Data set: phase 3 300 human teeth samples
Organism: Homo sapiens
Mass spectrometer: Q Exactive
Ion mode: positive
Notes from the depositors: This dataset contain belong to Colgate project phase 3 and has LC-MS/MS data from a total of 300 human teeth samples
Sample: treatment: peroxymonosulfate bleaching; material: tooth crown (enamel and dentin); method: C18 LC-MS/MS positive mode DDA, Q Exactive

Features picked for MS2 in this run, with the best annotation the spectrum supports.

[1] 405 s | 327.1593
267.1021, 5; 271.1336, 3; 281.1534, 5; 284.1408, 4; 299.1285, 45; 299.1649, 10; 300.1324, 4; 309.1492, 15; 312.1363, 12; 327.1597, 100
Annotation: The ion is C20H23O4+.
Peak formulas, by exact mass: m/z 327.1597 precursor | m/z 312.1363 C19H20O4+• | m/z 309.1492 C20H21O3+ | m/z 299.1649 C19H23O3+ | m/z 299.1285 C18H19O4+ | m/z 281.1534 C19H21O2+ | m/z 271.1336 C17H19O3+ | m/z 267.1021 C17H15O3+

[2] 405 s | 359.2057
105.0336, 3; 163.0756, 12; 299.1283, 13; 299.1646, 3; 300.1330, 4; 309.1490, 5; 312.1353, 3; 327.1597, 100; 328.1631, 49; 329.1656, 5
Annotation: Not annotated.

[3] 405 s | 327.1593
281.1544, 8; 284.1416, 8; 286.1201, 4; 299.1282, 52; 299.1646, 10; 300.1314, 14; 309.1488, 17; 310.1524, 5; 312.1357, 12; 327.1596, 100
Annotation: The ion is C20H23O4+.
Peak formulas, by exact mass: m/z 327.1596 precursor | m/z 312.1357 C19H20O4+• | m/z 309.1488 C20H21O3+ | m/z 299.1646 C19H23O3+ | m/z 299.1282 C18H19O4+ | m/z 284.1416 C18H20O3+• | m/z 281.1544 C19H21O2+
